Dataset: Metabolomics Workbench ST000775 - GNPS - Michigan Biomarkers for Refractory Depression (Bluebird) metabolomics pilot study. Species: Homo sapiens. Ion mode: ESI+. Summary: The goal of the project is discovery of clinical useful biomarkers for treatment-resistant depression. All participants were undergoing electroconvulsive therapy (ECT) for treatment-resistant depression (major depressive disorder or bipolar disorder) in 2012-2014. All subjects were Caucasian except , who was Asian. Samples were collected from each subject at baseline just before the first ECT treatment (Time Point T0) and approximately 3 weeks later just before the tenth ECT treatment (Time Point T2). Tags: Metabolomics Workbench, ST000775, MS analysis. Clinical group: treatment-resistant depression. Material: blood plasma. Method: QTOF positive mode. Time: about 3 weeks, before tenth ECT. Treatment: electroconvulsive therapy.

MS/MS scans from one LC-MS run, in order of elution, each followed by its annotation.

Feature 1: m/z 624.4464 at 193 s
165.091 (36, C10H13O2+), 431.387 (100, C29H51O2+ (loss of C6H11NO6)), 607.420 (11, C35H59O8+ (loss of NH3)), 624.446 (50, C35H62NO8+ (precursor))
Likely formula C35H58O8 ([M+NH4]+, ion C35H62NO8+). Likely class: Prenol lipids.
Ranked candidates for C35H58O8 [M+NH4]+: Cc1c(C)c2c(c(C)c1OC1OC(C(=O)O)C(O)C(O)C1O)CCC(C)(CCCC(C)CCCC(C)CCCC(C)C)O2 (in silico): 0.23; something else: 0.77

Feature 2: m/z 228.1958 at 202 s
55.057 (14), 67.054 (14, C5H7+ (loss of C8H19NO2)), 79.055 (5, C6H7+ (loss of C7H19NO2)), 81.071 (13), 83.087 (7, C6H11+ (loss of C7H15NO2)), 93.069 (5), 95.087 (26, C7H11+ (loss of C6H15NO2)), 97.102 (8, C7H13+ (loss of C6H13NO2)), 109.103 (14), 119.085 (6, C9H11+ (loss of C4H15NO2)), 123.085 (5), 123.116 (6, C9H15+ (loss of C4H11NO2)), 147.119 (10), 151.149 (9, C11H19+ (loss of C2H7NO2)), 175.149 (35, C13H19+ (loss of 2 H2O + NH3)), 193.160 (31, C13H21O+ (loss of H2O + NH3)), 211.169 (24, C13H23O2+ (loss of NH3)), 228.195 (100, C13H26NO2+ (precursor))
Ion formula C13H26NO2+; adduct and structure open. Likely class: Fatty Acyls.

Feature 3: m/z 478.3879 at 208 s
88.077 (2, C4H10NO+), 112.076 (2, C6H10NO+), 116.967 (3), 140.070 (5, C7H10NO2+), 164.072 (3), 176.073 (5), 195.035 (24), 414.371 (9), 424.349 (2), 432.383 (3, C28H50NO2+ (loss of CH2O2)), 442.369 (15, C29H48NO2+ (loss of 2 H2O)), 460.376 (43, C29H50NO3+ (loss of H2O)), 478.388 (100, C29H52NO4+ (precursor))
Ion formula C29H52NO4+; adduct and structure open.

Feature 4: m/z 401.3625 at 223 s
67.056 (9), 109.100 (100, C8H13+), 127.112 (15, C8H15O+), 239.241 (7), 289.068 (4), 296.965 (5), 341.092 (4), 343.295 (5), 365.343 (56, C24H45O2+ (loss of 2 H2O)), 383.351 (79, C24H47O3+ (loss of H2O))
Likely formula C24H48O4 ([M+H]+, ion C24H49O4+). Likely class: Fatty Acyls.

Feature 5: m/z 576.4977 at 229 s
95.089 (4), 123.117 (4, C9H15+), 279.230 (64), 435.342 (6), 523.451 (9, C36H59O2+ (loss of 2 H2O + NH3)), 541.451 (6), 541.484 (9), 559.471 (100, C36H63O4+ (loss of NH3)), 576.495 (41, C36H66NO4+ (precursor))
Likely formula C36H62O4 ([M+NH4]+, ion C36H66NO4+).

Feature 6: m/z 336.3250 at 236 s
55.058 (4), 67.054 (3, C5H7+), 69.071 (6), 81.071 (7, C6H9+), 95.086 (7, C7H11+), 97.100 (6), 109.103 (4, C8H13+), 116.968 (3), 123.117 (4, C9H15+), 133.098 (4), 135.114 (3), 189.163 (3), 195.037 (8), 207.179 (4), 237.083 (6), 301.290 (14, C22H37+ (loss of H2O + NH3)), 319.298 (56, C22H39O+ (loss of NH3)), 336.327 (100, C22H42NO+ (precursor))
Ion formula C22H42NO+; adduct and structure open.

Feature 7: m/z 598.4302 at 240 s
405.371 (100, C27H49O2+ (loss of C6H11NO6)), 429.372 (8, C29H49O2+ (loss of C4H11NO6)), 501.387 (6), 509.364 (4, C33H49O4+ (loss of H11NO4)), 527.480 (11), 545.373 (11), 545.465 (5), 545.487 (8), 563.390 (6), 563.530 (4), 581.401 (7), 581.521 (11), 598.429 (41, C33H60NO8+ (precursor))
Likely formula C33H56O8 ([M+NH4]+, ion C33H60NO8+).
Ranked candidates for C33H56O8 [M+NH4]+: CCCCCCCCCCCCCCCCCCCCCc1cc(O)cc(OC2OC(C(=O)O)C(O)C(O)C2O)c1 (in silico): 0.21; something else: 0.79

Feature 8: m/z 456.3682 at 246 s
127.075 (4, C7H11O2+), 315.305 (18, C23H39+ (loss of C3H11NO5)), 317.323 (7, C23H41+ (loss of C3H9NO5)), 333.316 (39, C23H41O+ (loss of C3H9NO4)), 351.325 (54, C23H43O2+ (loss of C3H7NO3)), 361.310 (12, C24H41O2+ (loss of C2H9NO3)), 377.340 (4, C25H45O2+ (loss of CH5NO3)), 379.321 (9, C24H43O3+ (loss of C2H7NO2)), 395.348 (10), 421.334 (10, C26H45O4+ (loss of H2O + NH3)), 439.342 (100, C26H47O5+ (loss of NH3)), 456.368 (40, C26H50NO5+ (precursor))
Likely formula C26H46O5 ([M+NH4]+, ion C26H50NO5+). Likely class: Fatty Acyls.
Ranked candidates for C26H46O5 [M+NH4]+: CCCCCCCCCCCCCCCCCC=C1CC(CO)(COC(C)=O)OC1=O: 0.46; something else: 0.54

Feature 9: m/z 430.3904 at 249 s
98.097 (1, C6H12N+), 156.138 (3, C9H18NO+), 174.148 (12, C9H20NO2+), 297.278 (16, C19H37O2+ (loss of C6H15NO2)), 309.281 (1), 384.328 (1), 413.294 (1), 430.387 (100, C25H52NO4+ (precursor))
Likely formula C25H51NO4 ([M+H]+, ion C25H52NO4+). Likely class: Fatty Acyls.
Ranked candidates for C25H51NO4 [M+H]+: CCCCCCCCCCCCCCCC(=O)OC(C)CN(CC(C)O)CC(C)O (in silico): 0.17; something else: 0.83

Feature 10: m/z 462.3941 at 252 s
151.076 (8, C9H11O2+), 165.092 (5, C10H13O2+), 166.086 (10, C9H12NO2+), 177.093 (5, C11H13O2+), 203.107 (11, C13H15O2+), 427.354 (12), 444.384 (100, C29H50NO2+ (loss of H2O)), 445.367 (4, C29H49O3+ (loss of NH3)), 462.394 (77, C29H52NO3+ (precursor))
Tentative composition C29H52NO3+.

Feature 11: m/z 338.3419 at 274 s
55.057 (3), 57.072 (3), 69.072 (5), 71.087 (2), 81.071 (2, C6H9+), 83.086 (4, C6H11+), 95.086 (2, C7H11+), 97.102 (4, C7H13+), 109.102 (2, C8H13+), 111.116 (2, C8H15+), 121.101 (3, C9H13+), 128.107 (2, C7H14NO+), 135.117 (4, C10H15+), 149.132 (3, C11H17+ (loss of C11H27NO)), 163.148 (2, C12H19+ (loss of C10H25NO)), 303.303 (15), 321.314 (22, C22H41O+ (loss of NH3)), 338.341 (100, C22H44NO+ (precursor))
Ion formula C22H44NO+; adduct and structure open. Likely class: Fatty Acyls.

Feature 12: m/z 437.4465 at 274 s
83.087 (7), 100.113 (100, C6H14N+), 377.289 (17), 437.445 (39, C28H57N2O+ (precursor))
Likely formula C28H56N2O ([M+H]+, ion C28H57N2O+).

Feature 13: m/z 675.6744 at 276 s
303.304 (6, C22H39+), 321.314 (13, C22H41O+), 338.342 (100, C22H44NO+), 675.674 (31, C44H87N2O2+ (precursor))
Ion formula C44H87N2O2+; adduct and structure open. Likely class: Fatty Acyls.

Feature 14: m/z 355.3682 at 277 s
303.304 (11), 321.314 (19), 338.341 (100, C22H44NO+ (loss of NH3))
Tentative composition C22H47N2O+.

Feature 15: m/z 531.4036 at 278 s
59.062 (11), 149.097 (18, C10H13O+), 165.092 (79, C10H13O2+), 165.116 (13), 195.046 (34), 237.077 (23, C12H13O5+), 265.108 (100, C14H17O5+), 367.295 (9), 409.023 (40), 411.045 (10), 471.050 (11)
vitamin e succinate, Cc1c(C)c2c(c(C)c1OC(=O)CCC(=O)O)CCC(C)(CCCC(C)CCCC(C)CCCC(C)C)O2 or a close isomer (C33H54O5, [M+H]+). Likely class: Prenol lipids.
Ranked candidates for C33H54O5 [M+H]+: vitamin e succinate, Cc1c(C)c2c(c(C)c1OC(=O)CCC(=O)O)CCC(C)(CCCC(C)CCCC(C)CCCC(C)C)O2: 0.48; Cc1c(C)c(OC(=O)CCC(=O)O)c(C)c2c1CCC(C)(CCCC(C)CCCC(C)CCCC(C)C)O2: 0.19; COC(=O)CC(=O)Oc1c(C)c(C)c2c(c1C)CCC(C)(CCCC(C)CCCC(C)CCCC(C)C)O2: 0.12; CC(=O)OCC(=O)Oc1c(C)c(C)c2c(c1C)CCC(C)(CCCC(C)CCCC(C)CCCC(C)C)O2: 0.11; C=CC(O)OC(=O)Oc1c(C)c(C)c2c(c1C)CCC(C)(CCCC(C)CCCC(C)CCCC(C)C)O2: 0.06; something else: 0.04

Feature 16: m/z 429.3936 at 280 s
67.055 (9, C5H7+), 109.102 (85, C8H13+), 127.111 (15), 195.038 (5), 267.272 (7), 371.055 (8), 383.331 (4), 393.372 (59, C26H49O2+ (loss of 2 H2O)), 411.383 (100, C26H51O3+ (loss of H2O))
Likely formula C26H52O4 ([M+H]+, ion C26H53O4+). Likely class: Fatty Acyls.

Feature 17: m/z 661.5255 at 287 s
184.073 (67, C5H15NO4P+), 661.527 (100, C36H74N2O6P+ (precursor))
Likely formula C36H73N2O6P ([M+H]+, ion C36H74N2O6P+). Likely class: Sphingolipids.

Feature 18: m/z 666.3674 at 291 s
509.189 (11, C27H22FN8O2+ (loss of C10H23N)), 565.249 (6, C31H30FN8O2+ (loss of C6H15N)), 621.310 (88, C35H38FN8O2+ (loss of C2H7N)), 666.370 (100, C37H45FN9O2+ (precursor))
Formula only (level 4): C37H44FN9O2, [M+H]+.

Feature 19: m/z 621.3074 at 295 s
215.143 (2, C15H19O+), 223.052 (6), 271.206 (4, C19H27O+), 279.115 (6, C15H20O3P+), 335.177 (6), 397.062 (2, C17H19O7P2+), 433.156 (2, C19H31O7P2+ (loss of C14H20)), 453.124 (10, C21H27O7P2+ (loss of C12H24)), 509.185 (35, C25H35O7P2+ (loss of C8H16)), 565.247 (22, C29H43O7P2+ (loss of C4H8)), 621.310 (100, C33H51O7P2+ (precursor))
Likely formula C33H50O7P2 ([M+H]+, ion C33H51O7P2+). Likely class: Benzene and substituted derivatives.
Ranked candidates for C33H50O7P2 [M+H]+: CC(C)(C)c1ccc(OP2OCC3(CO2)COP(=O)(Oc2ccc(C(C)(C)C)cc2C(C)(C)C)OC3)c(C(C)(C)C)c1: 0.30; CC(C)(C)c1ccc(OP2(=O)OCC3(CO2)COP(=O)(c2ccc(C(C)(C)C)cc2C(C)(C)C)OC3)c(C(C)(C)C)c1 (in silico): 0.04; something else: 0.66

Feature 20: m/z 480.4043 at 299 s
125.060 (7, C7H9O2+), 137.061 (4, C8H9O2+), 167.069 (10), 337.347 (9, C23H45O+ (loss of C6H9NO3)), 385.346 (7, C27H45O+ (loss of C2H9NO3)), 399.366 (5, C28H47O+ (loss of CH7NO3)), 403.359 (30, C27H47O2+ (loss of C2H7NO2)), 417.376 (8, C28H49O2+ (loss of CH5NO2)), 427.359 (6, C29H47O2+ (loss of 2 H2O + NH3)), 445.368 (52, C29H49O3+ (loss of H2O + NH3)), 463.379 (100, C29H51O4+ (loss of NH3)), 480.404 (40, C29H54NO4+ (precursor))
Ion formula C29H54NO4+; adduct and structure open.

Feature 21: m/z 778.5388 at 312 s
184.074 (23, C5H15NO4P+), 184.100 (1), 445.236 (2, C22H38O7P+), 616.199 (5), 656.411 (7), 697.507 (4), 697.541 (10), 716.506 (4, C42H71NO6P+ (loss of C2H6O2)), 747.495 (4, C43H72O8P+ (loss of CH5N)), 778.546 (100, C44H77NO8P+ (precursor))
Lipid: PC 36:6 (C44H76NO8P, [M+H]+).

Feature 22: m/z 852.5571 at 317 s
575.505 (100, C37H67O4+), 835.535 (15, C43H80O13P+ (loss of NH3)), 852.553 (29, C43H83NO13P+ (precursor))
Likely formula C43H79O13P ([M+NH4]+, ion C43H83NO13P+). Likely class: Glycerophospholipids.

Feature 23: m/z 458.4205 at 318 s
98.097 (1, C6H12N+), 156.138 (3, C9H18NO+), 174.149 (11, C9H20NO2+), 315.998 (1), 325.311 (13, C21H41O2+ (loss of C6H15NO2)), 441.397 (1, C27H53O4+ (loss of NH3)), 458.418 (100, C27H56NO4+ (precursor))
Ion formula C27H56NO4+; adduct and structure open.

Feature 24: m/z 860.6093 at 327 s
262.255 (14, C18H32N+), 264.269 (3, C18H34N+), 500.479 (8), 518.494 (54, C34H64NO2+), 536.506 (9), 680.549 (3, C40H74NO7+ (loss of C6H12O6)), 775.482 (3), 798.478 (4), 800.530 (7), 802.497 (4), 842.602 (58, C46H84NO12+ (loss of H2O)), 860.603 (100, C46H86NO13+ (precursor))
Tentative: Hex2Cer 18:2;O2/16:0 (C46H85NO13, [M+H]+). Double-bond positions are not determined. (dihexosylceramide)

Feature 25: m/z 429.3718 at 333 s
137.096 (3, C9H13O+), 149.096 (7, C10H13O+), 163.112 (13, C11H15O+), 165.091 (59, C10H13O2+), 175.112 (4, C12H15O+), 177.091 (8, C11H13O2+), 191.107 (8, C12H15O2+), 205.122 (9, C13H17O2+), 219.138 (6, C14H19O2+), 233.154 (3, C15H21O2+ (loss of C14H28)), 303.232 (3, C20H31O2+ (loss of C9H18)), 373.311 (3, C25H41O2+ (loss of C4H8)), 401.342 (5, C27H45O2+ (loss of C2H4)), 411.360 (5, C29H47O+ (loss of H2O)), 429.372 (100, C29H49O2+ (precursor))
Ion formula C29H49O2+; adduct and structure open. Likely class: Prenol lipids.

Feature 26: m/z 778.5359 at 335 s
184.074 (22, C5H15NO4P+), 281.056 (2), 341.023 (2), 343.019 (2), 355.073 (3, C19H16O5P+), 356.070 (2), 357.066 (3), 371.098 (3), 372.098 (2), 373.099 (3), 429.098 (1), 431.088 (1), 445.120 (1), 447.116 (2), 505.099 (1), 743.195 (2), 776.043 (2), 778.538 (100, C44H77NO8P+ (precursor))
phosphatidylcholine; PC 36:6; C44H76NO8P; [M+H]+.

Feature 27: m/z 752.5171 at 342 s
146.981 (2), 547.468 (3), 569.451 (15), 693.444 (16, C37H67NaO8P+ (loss of C3H9N)), 752.518 (100, C40H76NNaO8P+ (precursor))
Likely formula C40H76NO8P ([M+Na]+, ion C40H76NNaO8P+). Likely class: Glycerophospholipids.

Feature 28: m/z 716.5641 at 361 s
184.072 (17, C9H12O4+•), 252.268 (7, C17H34N+), 264.267 (27), 272.256 (4), 282.283 (5), 506.503 (10), 518.492 (38, C34H64NO2+ (loss of C6H14O7)), 536.502 (37, C34H66NO3+ (loss of C6H12O6)), 574.493 (6), 575.500 (19), 698.556 (100, C40H76NO8+ (loss of H2O)), 716.561 (92, C40H78NO9+ (precursor))
[M+H]+ of C40H77NO9. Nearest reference: HexCer 34:1;O3; the fit is partial. Only the total of carbons and double bonds is known. (hexosylceramide)

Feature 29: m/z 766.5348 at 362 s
146.982 (1, C2H5NaO4P+), 184.075 (2, C12H10NO+), 561.488 (3), 583.471 (10), 625.498 (2), 625.522 (1), 707.460 (16, C38H69NaO8P+ (loss of C3H9N)), 707.546 (1), 708.542 (9), 766.535 (100, C41H78NNaO8P+ (precursor))
Ion formula C41H78NNaO8P+; adduct and structure open. Likely class: Glycerophospholipids.
